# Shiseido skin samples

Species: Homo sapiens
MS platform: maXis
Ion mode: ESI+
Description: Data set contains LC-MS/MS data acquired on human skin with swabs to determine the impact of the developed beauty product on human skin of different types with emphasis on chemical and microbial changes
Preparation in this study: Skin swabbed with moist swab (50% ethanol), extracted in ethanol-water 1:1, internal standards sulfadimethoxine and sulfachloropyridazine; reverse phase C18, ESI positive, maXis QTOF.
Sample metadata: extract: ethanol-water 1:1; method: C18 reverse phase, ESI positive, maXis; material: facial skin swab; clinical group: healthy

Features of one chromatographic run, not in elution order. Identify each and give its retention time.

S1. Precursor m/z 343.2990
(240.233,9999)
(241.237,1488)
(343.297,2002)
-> Ion formula C19H39N2O3+; adduct and structure open. Estimated probability 0.99. Elutes at 4.64 min.
Annotated peaks: 343.297 C19H39N2O3+ precursor | 240.233 C15H30NO+

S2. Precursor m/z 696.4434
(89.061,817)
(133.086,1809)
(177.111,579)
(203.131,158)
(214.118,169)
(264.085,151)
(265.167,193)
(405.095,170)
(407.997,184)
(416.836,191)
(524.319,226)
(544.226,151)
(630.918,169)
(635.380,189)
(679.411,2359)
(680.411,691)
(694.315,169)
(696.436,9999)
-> Ion formula C30H66NO16+; adduct and structure open. Class: Organooxygen compounds. Estimated probability 0.99. Elutes at 3.11 min.
Annotated peaks: 696.436 C30H66NO16+ precursor | 680.411 C29H62NO16+ loss of CH4 | 679.411 C30H63O16+ loss of NH3 | 635.380 C28H59O15+ loss of C2H7NO | 177.111 C8H17O4+ | 133.086 C6H13O3+ | 89.061 C4H9O2+

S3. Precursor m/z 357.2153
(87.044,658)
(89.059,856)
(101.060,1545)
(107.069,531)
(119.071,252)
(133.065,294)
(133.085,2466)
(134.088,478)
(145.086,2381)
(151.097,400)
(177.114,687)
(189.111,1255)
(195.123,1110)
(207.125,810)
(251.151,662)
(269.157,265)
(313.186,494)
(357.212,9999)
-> Ion C15H33O9+, likely [M+H]+ of C15H32O9; structure open. Estimated probability 0.96. Elutes at 2.19 min.
Annotated peaks: 357.212 C15H33O9+ precursor | 313.186 C13H29O8+ loss of C2H4O | 269.157 C11H25O7+ loss of C4H8O2 | 251.151 C11H23O6+ | 207.125 C9H19O5+ | 195.123 C8H19O5+ | 189.111 C9H17O4+ | 177.114 C8H17O4+ | 151.097 C6H15O4+ | 145.086 C7H13O3+ | 133.085 C6H13O3+ | 133.065 C9H9O+ | 119.071 C5H11O3+ | 107.069 C4H11O3+ | 101.060 C5H9O2+ | 89.059 C4H9O2+ | 87.044 C4H7O2+
Possible structures for C15H32O9 [M+H]+ (probability): 1,3-bis[2-[2-(2-hydroxyethoxy)ethoxy]ethoxy]propan-2-ol, OCCOCCOCCOCC(O)COCCOCCOCCO 0.08 | OCCOCCOCC(COCCOCCO)OCCOCCO 0.08 | OCCOCCOCCOCCOCCOCCOCC(O)CO 0.04 | something else 0.80

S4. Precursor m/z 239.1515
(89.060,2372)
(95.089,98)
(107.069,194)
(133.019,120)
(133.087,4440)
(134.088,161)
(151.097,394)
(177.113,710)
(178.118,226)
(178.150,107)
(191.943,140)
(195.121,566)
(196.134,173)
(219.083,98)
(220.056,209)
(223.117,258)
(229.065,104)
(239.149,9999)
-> [M+H]+ of C10H22O6: pentaethylene glycol, OCCOCCOCCOCCOCCO. Class: Organooxygen compounds. Estimated probability 0.91. Elutes at 1.41 min.
Annotated peaks: 239.149 C10H23O6+ precursor | 223.117 C9H19O6+ loss of CH4 | 195.121 C8H19O5+ loss of C2H4O | 177.113 C8H17O4+ (piece *CCOCCOCCOCCO) | 151.097 C6H15O4+ (piece *OCCOCCOCCO) | 133.087 C6H13O3+ (piece *CCOCCOCCO) | 107.069 C4H11O3+ (piece *OCCOCCO) | 89.060 C4H9O2+ (piece *CCOCCO)
Possible structures for C10H22O6 [M+H]+ (probability): pentaethylene glycol, OCCOCCOCCOCCOCCO 0.91 | something else 0.09

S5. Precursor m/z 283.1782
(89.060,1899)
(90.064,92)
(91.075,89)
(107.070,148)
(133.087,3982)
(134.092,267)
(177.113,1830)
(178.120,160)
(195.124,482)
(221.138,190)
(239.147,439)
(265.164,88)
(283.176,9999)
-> [M+H]+ of C12H26O7: Hexaethylene glycol, OCCOCCOCCOCCOCCOCCO. Estimated probability 0.96. Elutes at 2.03 min.
Annotated peaks: 283.176 C12H27O7+ precursor | 239.147 C10H23O6+ loss of C2H4O | 221.138 C10H21O5+ (piece *CCOCCOCCOCCOCCO) | 195.124 C8H19O5+ (piece *OCCOCCOCCOCCO) | 177.113 C8H17O4+ (piece *CCOCCOCCOCCO) | 133.087 C6H13O3+ (piece *CCOCCOCCO) | 89.060 C4H9O2+ (piece *CCOCCO)
Possible structures for C12H26O7 [M+H]+ (probability): Hexaethylene glycol, OCCOCCOCCOCCOCCOCCO 0.96 | something else 0.04

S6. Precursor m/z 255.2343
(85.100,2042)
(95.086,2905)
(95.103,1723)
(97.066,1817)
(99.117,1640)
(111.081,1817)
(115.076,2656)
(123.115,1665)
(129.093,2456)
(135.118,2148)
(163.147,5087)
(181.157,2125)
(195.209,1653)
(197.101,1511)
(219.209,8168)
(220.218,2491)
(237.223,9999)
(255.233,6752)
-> Ion formula C16H31O2+; adduct and structure open. Estimated probability 0.94. Elutes at 7.12 min.
Annotated peaks: 255.233 C16H31O2+ precursor | 237.223 C16H29O+ loss of H2O | 219.209 C16H27+ loss of 2 H2O | 195.209 C14H27+ loss of C2H4O2 | 181.157 C12H21O+ loss of C4H10O | 135.118 C10H15+ | 129.093 C7H13O2+ | 123.115 C9H15+ | 115.076 C6H11O2+ | 111.081 C7H11O+ | 99.117 C7H15+ | 97.066 C6H9O+ | 95.086 C7H11+ | 85.100 C6H13+

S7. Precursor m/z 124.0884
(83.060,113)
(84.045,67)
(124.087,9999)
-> Ion formula C6H10N3+; adduct and structure open. May be an in-source fragment. Estimated probability 0.95. Elutes at 9.35 min.
Annotated peaks: 124.087 C6H10N3+ precursor | 83.060 C4H7N2+ loss of C2H3N

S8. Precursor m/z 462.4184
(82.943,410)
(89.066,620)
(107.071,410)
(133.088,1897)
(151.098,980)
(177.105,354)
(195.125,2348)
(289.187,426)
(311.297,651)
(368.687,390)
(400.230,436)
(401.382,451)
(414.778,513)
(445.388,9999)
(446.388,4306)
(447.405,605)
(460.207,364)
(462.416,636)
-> Ion formula C26H56NO5+; adduct and structure open. Class: Organooxygen compounds. Estimated probability 0.99. Elutes at 8.11 min.
Annotated peaks: 462.416 C26H56NO5+ precursor | 445.388 C26H53O5+ loss of NH3 | 151.098 C6H15O4+ | 107.071 C4H11O3+

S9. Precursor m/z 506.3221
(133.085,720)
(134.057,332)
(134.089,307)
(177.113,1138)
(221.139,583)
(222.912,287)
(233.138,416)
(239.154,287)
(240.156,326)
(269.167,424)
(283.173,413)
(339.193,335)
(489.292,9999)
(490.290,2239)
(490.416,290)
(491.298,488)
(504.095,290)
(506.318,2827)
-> Ion formula C21H48NO12+; adduct and structure open. Class: Glycerolipids. Estimated probability 0.98. Elutes at 2.62 min.
Annotated peaks: 506.318 C21H48NO12+ precursor | 490.290 C20H44NO12+ loss of CH4 | 489.292 C21H45O12+ loss of NH3 | 283.173 C12H27O7+ | 233.138 C11H21O5+ | 221.139 C10H21O5+ | 177.113 C8H17O4+ | 133.085 C6H13O3+

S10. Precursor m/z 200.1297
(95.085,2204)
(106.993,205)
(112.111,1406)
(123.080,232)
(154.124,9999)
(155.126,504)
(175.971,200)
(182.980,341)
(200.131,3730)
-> Ion C10H18NO3+, likely [M+H]+ of C10H17NO3; structure open. Class: Carboxylic acids and derivatives. Estimated probability 0.97. Elutes at 2.01 min.
Annotated peaks: 154.124 C9H16NO+ loss of CH2O2 | 112.111 C7H14N+ loss of C3H4O3 | 95.085 C7H11+
Possible structures for C10H17NO3 [M+H]+ (probability): 4-(acetamidomethyl)cyclohexane-1-carboxylic acid, CC(=O)NCC1CCC(C(=O)O)CC1 0.27 | 1-acetamido-4-methylcyclohexane-1-carboxylic acid, CC(=O)NC1(C(=O)O)CCC(C)CC1 0.07 | 2-acetamido-2-cyclohexylacetic acid, CC(=O)NC(C(=O)O)C1CCCCC1 0.06 | something else 0.60

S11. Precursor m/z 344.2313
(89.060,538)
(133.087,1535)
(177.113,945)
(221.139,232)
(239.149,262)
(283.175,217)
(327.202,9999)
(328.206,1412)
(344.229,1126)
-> [M+NH4]+ of C14H30O8: heptaethylene glycol, OCCOCCOCCOCCOCCOCCOCCO. Estimated probability 0.97. Elutes at 2.33 min.
Annotated peaks: 344.229 C14H34NO8+ precursor | 327.202 C14H31O8+ loss of NH3 | 177.113 C8H17O4+ (piece *CCOCCOCCOCCO) | 133.087 C6H13O3+ (piece *CCOCCOCCO) | 89.060 C4H9O2+ (piece *CCOCCO)
Possible structures for C14H30O8 [M+NH4]+ (probability): heptaethylene glycol, OCCOCCOCCOCCOCCOCCOCCO 0.97 | something else 0.03

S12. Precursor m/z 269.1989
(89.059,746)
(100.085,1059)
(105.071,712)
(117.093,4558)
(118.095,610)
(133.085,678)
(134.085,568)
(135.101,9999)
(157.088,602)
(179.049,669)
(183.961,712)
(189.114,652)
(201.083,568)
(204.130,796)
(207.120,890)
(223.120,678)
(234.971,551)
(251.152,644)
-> Ion formula C12H29O6+; adduct and structure open. Estimated probability 0.99. Elutes at 0.88 min.
Annotated peaks: 207.120 C9H19O5+ loss of C3H10O | 189.114 C9H17O4+ loss of C3H12O2 | 135.101 C6H15O3+ | 133.085 C6H13O3+ | 105.071 C8H9+ | 89.059 C4H9O2+

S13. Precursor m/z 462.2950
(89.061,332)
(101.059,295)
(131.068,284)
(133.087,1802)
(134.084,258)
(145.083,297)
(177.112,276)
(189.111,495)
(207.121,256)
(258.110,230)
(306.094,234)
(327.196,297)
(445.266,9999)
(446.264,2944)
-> Ion formula C19H44NO11+; adduct and structure open. Class: Glycerolipids. Estimated probability 0.98. Elutes at 2.50 min.
Annotated peaks: 446.264 C18H40NO11+ loss of CH4 | 445.266 C19H41O11+ loss of NH3 | 189.111 C9H17O4+ | 133.087 C6H13O3+

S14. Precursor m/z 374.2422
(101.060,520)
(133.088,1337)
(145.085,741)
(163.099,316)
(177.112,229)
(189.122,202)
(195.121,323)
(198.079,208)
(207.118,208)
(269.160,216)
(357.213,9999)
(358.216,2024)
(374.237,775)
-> Ion C15H36NO9+, likely [M+NH4]+ of C15H32O9; structure open. Class: Glycerolipids. Estimated probability 0.96. Elutes at 2.16 min.
Annotated peaks: 374.237 C15H36NO9+ precursor | 357.213 C15H33O9+ loss of NH3 | 145.085 C7H13O3+ | 101.060 C5H9O2+
Possible structures for C15H32O9 [M+NH4]+ (probability): OCCOCCOCCOCCOCC(O)COCCOCCO (in silico) 0.06 | 1,3-bis[2-[2-(2-hydroxyethoxy)ethoxy]ethoxy]propan-2-ol, OCCOCCOCCOCC(O)COCCOCCOCCO 0.05 | OCCOCCOCCOCCOCCOCC(O)COCCO (in silico) 0.03 | something else 0.86
